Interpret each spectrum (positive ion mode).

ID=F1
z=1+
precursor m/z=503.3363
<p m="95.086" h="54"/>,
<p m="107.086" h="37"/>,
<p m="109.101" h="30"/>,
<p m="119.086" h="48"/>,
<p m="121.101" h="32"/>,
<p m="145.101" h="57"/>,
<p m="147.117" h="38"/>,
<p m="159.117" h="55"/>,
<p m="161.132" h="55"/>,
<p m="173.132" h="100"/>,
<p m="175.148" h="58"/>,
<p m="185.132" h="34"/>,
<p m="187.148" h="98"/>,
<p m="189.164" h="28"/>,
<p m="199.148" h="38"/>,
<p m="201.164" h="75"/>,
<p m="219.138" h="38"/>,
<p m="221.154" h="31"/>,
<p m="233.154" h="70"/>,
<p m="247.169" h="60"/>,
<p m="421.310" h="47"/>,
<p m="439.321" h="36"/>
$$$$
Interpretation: Formula C30H46O6, ion [M+H]+. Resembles ilexgeninA (CC1CCC2(C(=O)O)CCC3(C)C(=CCC4C5(C)CCC(O)C(C)(C(=O)O)C5CCC43C)C2C1(C)O) but not peak for peak; possibly an isomer. Belongs to Lipids and lipid-like molecules / Prenol lipids. It comes off at 257 s.
Assigned peaks: 439.321: C29H43O3+; 421.310: C29H41O2+; 247.169: C16H23O2+; 221.154: C14H21O2+; 219.138: C14H19O2+; 201.164: C15H21+; 199.148: C15H19+; 189.164: C14H21+; 187.148: C14H19+; 185.132: C14H17+; 175.148: C13H19+; 173.132: C13H17+; 161.132: C12H17+; 159.117: C12H15+; 147.117: C11H15+; 145.101: C11H13+; 121.101: C9H13+; 119.086: C9H11+; 109.101: C8H13+; 107.086: C8H11+; 95.086: C7H11+

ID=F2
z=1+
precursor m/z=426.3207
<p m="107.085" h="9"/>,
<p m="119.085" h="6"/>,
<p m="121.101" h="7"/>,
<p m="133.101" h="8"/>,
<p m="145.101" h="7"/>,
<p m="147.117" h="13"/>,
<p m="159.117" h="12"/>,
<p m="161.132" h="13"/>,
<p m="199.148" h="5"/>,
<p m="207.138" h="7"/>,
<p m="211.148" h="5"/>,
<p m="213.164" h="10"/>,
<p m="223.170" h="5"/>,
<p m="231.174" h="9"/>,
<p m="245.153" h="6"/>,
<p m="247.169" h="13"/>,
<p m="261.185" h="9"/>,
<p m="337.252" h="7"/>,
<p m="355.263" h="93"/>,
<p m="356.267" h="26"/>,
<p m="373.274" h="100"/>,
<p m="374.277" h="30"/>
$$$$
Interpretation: Neutral formula C24H40O5 ([M+NH4]+); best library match cholic acid, SMILES CC(CCC(=O)O)C1CCC2C3C(O)CC4CC(O)CCC4(C)C3CC(O)C12C. Belongs to Lipids and lipid-like molecules > Steroids and steroid derivatives. It comes off at 255 s.
Assigned peaks: 373.274: C24H37O3+; 355.263: C24H35O2+; 337.252: C24H33O+; 213.164: C16H21+; 199.148: C15H19+; 161.132: C12H17+; 159.117: C12H15+; 147.117: C11H15+; 145.101: C11H13+; 133.101: C10H13+; 121.101: C9H13+; 119.085: C9H11+; 107.085: C8H11+

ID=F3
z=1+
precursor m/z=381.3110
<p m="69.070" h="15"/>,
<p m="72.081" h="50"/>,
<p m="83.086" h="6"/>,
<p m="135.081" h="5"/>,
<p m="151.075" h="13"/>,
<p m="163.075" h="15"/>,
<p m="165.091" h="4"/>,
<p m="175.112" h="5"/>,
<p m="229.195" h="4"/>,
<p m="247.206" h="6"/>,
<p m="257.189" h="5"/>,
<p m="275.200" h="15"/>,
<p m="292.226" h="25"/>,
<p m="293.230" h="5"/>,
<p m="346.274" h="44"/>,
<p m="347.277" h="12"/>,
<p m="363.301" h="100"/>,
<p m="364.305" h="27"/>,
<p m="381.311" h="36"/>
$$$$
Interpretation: The ion is C22H41N2O3+. (p = 0.99). It comes off at 252 s.
Assigned peaks: 381.311: C22H41N2O3+ precursor; 363.301: C22H39N2O2+; 346.274: C22H36NO2+; 292.226: C18H30NO2+; 247.206: C17H27O+; 175.112: C12H15O+; 165.091: C10H13O2+; 163.075: C10H11O2+; 151.075: C9H11O2+; 135.081: C9H11O+; 83.086: C6H11+; 72.081: C4H10N+; 69.070: C5H9+

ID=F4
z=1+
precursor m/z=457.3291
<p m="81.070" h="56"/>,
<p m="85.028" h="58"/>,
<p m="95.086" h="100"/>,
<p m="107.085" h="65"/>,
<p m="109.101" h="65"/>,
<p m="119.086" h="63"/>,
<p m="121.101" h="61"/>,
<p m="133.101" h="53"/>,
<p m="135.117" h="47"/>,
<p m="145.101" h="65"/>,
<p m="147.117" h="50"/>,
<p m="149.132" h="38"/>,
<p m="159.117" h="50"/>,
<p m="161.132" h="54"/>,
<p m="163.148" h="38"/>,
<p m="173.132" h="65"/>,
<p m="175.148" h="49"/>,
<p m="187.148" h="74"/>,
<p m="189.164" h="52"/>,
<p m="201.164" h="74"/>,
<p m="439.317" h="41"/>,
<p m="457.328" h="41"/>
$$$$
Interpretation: The ion is C29H45O4+. (p = 1.00). It comes off at 259 s.
Assigned peaks: 457.328: C29H45O4+ precursor; 201.164: C15H21+; 189.164: C14H21+; 187.148: C14H19+; 175.148: C13H19+; 173.132: C13H17+; 163.148: C12H19+; 161.132: C12H17+; 159.117: C12H15+; 149.132: C11H17+; 147.117: C11H15+; 145.101: C11H13+; 135.117: C10H15+; 133.101: C10H13+; 121.101: C9H13+; 119.086: C9H11+; 109.101: C8H13+; 107.085: C8H11+; 95.086: C7H11+; 85.028: C4H5O2+; 81.070: C6H9+

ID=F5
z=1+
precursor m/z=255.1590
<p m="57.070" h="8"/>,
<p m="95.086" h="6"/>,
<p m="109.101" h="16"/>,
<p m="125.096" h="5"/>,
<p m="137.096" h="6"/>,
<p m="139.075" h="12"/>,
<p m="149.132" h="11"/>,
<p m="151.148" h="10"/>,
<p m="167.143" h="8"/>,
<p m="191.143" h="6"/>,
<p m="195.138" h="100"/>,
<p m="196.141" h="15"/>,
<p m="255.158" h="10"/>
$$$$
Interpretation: The ion is C14H23O4+. (p = 0.99). It comes off at 250 s.
Assigned peaks: 255.158: C14H23O4+ precursor; 195.138: C12H19O2+; 191.143: C13H19O+; 167.143: C11H19O+; 151.148: C11H19+; 149.132: C11H17+; 139.075: C8H11O2+; 137.096: C9H13O+; 125.096: C8H13O+; 109.101: C8H13+; 95.086: C7H11+; 57.070: C4H9+

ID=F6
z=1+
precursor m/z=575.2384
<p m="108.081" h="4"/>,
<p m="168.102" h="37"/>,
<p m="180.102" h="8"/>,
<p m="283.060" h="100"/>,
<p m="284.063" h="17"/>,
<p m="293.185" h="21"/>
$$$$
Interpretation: Unassigned. It comes off at 248 s.

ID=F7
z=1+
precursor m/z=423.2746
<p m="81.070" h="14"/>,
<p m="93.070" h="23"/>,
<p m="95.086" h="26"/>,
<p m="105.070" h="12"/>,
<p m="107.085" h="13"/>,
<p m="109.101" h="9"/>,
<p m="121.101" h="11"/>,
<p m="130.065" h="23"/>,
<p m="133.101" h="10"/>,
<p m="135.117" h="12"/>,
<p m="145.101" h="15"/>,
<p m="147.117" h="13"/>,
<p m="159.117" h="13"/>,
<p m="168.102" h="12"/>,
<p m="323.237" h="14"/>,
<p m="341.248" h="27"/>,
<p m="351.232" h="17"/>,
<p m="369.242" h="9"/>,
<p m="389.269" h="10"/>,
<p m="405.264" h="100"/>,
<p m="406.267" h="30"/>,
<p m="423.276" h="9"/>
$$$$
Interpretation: Likely formula C24H38O6 ([M+H]+, ion C24H39O6+). (p = 0.94). It comes off at 253 s.
Assigned peaks: 423.276: C24H39O6+ precursor; 405.264: C24H37O5+; 369.242: C24H33O3+; 351.232: C24H31O2+; 341.248: C23H33O2+; 323.237: C23H31O+; 159.117: C12H15+; 147.117: C11H15+; 145.101: C11H13+; 135.117: C10H15+; 133.101: C10H13+; 121.101: C9H13+; 109.101: C8H13+; 107.085: C8H11+; 105.070: C8H9+; 95.086: C7H11+; 93.070: C7H9+; 81.070: C6H9+

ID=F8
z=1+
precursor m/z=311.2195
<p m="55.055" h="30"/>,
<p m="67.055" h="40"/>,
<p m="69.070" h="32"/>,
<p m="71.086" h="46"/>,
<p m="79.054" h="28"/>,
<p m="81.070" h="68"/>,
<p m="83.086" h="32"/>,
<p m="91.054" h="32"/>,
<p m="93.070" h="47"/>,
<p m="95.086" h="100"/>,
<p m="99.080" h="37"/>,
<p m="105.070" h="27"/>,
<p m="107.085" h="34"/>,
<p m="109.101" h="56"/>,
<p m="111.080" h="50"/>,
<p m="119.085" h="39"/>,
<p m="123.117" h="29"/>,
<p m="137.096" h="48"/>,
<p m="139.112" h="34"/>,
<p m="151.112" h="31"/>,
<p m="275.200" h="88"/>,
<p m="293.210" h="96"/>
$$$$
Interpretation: The ion is C18H31O4+. (p = 1.00). It comes off at 248 s.
Assigned peaks: 293.210: C18H29O3+; 275.200: C18H27O2+; 151.112: C10H15O+; 139.112: C9H15O+; 137.096: C9H13O+; 123.117: C9H15+; 119.085: C9H11+; 111.080: C7H11O+; 109.101: C8H13+; 107.085: C8H11+; 105.070: C8H9+; 99.080: C6H11O+; 95.086: C7H11+; 93.070: C7H9+; 91.054: C7H7+; 83.086: C6H11+; 81.070: C6H9+; 79.054: C6H7+; 71.086: C5H11+; 69.070: C5H9+; 67.055: C5H7+; 55.055: C4H7+

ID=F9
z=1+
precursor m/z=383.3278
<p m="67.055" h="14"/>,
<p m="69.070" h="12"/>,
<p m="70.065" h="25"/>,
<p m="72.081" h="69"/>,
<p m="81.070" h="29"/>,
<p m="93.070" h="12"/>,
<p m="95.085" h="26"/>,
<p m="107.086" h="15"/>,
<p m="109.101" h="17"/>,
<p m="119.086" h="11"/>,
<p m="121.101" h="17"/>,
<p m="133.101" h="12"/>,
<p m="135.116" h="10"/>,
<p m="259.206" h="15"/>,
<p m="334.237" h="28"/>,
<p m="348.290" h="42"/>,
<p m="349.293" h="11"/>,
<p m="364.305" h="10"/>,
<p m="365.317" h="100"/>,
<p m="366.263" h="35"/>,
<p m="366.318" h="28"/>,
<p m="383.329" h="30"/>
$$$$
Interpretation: Likely formula C22H42N2O3 ([M+H]+, ion C22H43N2O3+). (p = 0.94). It comes off at 262 s.
Assigned peaks: 383.329: C22H43N2O3+ precursor; 365.317: C22H41N2O2+; 348.290: C22H38NO2+; 135.116: C10H15+; 133.101: C10H13+; 121.101: C9H13+; 119.086: C9H11+; 109.101: C8H13+; 107.086: C8H11+; 95.085: C7H11+; 93.070: C7H9+; 81.070: C6H9+; 72.081: C4H10N+; 70.065: C4H8N+; 69.070: C5H9+; 67.055: C5H7+

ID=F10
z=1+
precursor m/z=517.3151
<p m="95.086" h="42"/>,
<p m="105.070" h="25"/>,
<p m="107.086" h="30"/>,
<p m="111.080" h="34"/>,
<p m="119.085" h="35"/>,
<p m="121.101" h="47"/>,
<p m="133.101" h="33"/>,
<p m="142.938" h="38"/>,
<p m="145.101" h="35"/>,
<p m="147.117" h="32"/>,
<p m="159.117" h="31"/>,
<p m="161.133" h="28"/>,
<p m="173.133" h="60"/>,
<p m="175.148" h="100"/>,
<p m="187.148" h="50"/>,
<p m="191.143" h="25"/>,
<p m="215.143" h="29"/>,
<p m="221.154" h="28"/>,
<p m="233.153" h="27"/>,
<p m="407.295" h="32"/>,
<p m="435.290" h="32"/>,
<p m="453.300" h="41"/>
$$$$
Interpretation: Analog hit: ilexgeninA | CC1CCC2(C(=O)O)CCC3(C)C(=CCC4C5(C)CCC(O)C(C)(C(=O)O)C5CCC43C)C2C1(C)O | [M+H]+ | delta +13.9793 | +O -H2. (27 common, 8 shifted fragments) So [M+H]+ of C30H44O7. Reads as CH2 oxidized to a carbonyl. The formula is firmer than the structure. It comes off at 261 s.
Assigned peaks: 453.300: C29H41O4+; 435.290: C29H39O3+; 407.295: C28H39O2+; 233.153: C15H21O2+; 221.154: C14H21O2+; 215.143: C15H19O+; 191.143: C13H19O+; 187.148: C14H19+; 175.148: C13H19+; 173.133: C13H17+; 161.133: C12H17+; 159.117: C12H15+; 147.117: C11H15+; 145.101: C11H13+; 133.101: C10H13+; 121.101: C9H13+; 119.085: C9H11+; 107.086: C8H11+; 105.070: C8H9+; 95.086: C7H11+

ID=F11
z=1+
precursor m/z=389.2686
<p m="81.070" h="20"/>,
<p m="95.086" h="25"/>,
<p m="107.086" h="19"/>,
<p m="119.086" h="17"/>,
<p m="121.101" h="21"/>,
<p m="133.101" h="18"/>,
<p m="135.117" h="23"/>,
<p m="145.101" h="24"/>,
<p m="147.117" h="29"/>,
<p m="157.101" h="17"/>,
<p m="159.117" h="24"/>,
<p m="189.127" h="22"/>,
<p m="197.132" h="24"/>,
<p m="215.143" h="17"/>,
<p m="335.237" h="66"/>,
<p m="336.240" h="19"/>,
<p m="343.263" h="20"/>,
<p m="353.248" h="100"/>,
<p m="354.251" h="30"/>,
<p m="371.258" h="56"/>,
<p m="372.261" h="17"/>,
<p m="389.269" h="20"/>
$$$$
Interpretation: The ion is C24H37O4+. Class: Steroids and steroid derivatives. (p = 1.00). It comes off at 251 s.
Assigned peaks: 389.269: C24H37O4+ precursor; 371.258: C24H35O3+; 353.248: C24H33O2+; 343.263: C23H35O2+; 335.237: C24H31O+; 215.143: C15H19O+; 197.132: C15H17+; 189.127: C13H17O+; 159.117: C12H15+; 157.101: C12H13+; 147.117: C11H15+; 145.101: C11H13+; 135.117: C10H15+; 133.101: C10H13+; 121.101: C9H13+; 119.086: C9H11+; 107.086: C8H11+; 95.086: C7H11+; 81.070: C6H9+

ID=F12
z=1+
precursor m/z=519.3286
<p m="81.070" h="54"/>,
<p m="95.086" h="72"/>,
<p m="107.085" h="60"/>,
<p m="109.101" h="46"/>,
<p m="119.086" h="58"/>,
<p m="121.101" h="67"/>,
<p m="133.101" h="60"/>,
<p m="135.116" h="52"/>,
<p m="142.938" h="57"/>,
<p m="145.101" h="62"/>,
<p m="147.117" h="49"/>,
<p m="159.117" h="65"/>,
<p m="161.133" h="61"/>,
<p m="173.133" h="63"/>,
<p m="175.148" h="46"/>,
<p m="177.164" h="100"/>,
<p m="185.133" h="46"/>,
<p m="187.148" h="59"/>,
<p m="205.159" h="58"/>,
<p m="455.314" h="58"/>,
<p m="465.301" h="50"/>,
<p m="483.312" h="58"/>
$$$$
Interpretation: Likely formula C30H46O7 ([M+H]+, ion C30H47O7+). (p = 0.77). It comes off at 253 s.
Assigned peaks: 483.312: C30H43O5+; 465.301: C30H41O4+; 455.314: C29H43O4+; 205.159: C14H21O+; 187.148: C14H19+; 185.133: C14H17+; 177.164: C13H21+; 175.148: C13H19+; 173.133: C13H17+; 161.133: C12H17+; 159.117: C12H15+; 147.117: C11H15+; 145.101: C11H13+; 135.116: C10H15+; 133.101: C10H13+; 121.101: C9H13+; 119.086: C9H11+; 109.101: C8H13+; 107.085: C8H11+; 95.086: C7H11+; 81.070: C6H9+

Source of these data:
Species: Mus musculus
MS platform: Q Exactive
Study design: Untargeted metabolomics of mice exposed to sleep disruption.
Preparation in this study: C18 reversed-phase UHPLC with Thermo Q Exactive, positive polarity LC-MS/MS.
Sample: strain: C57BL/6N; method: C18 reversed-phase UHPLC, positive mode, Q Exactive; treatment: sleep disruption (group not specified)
Study: ONR MouseStudy
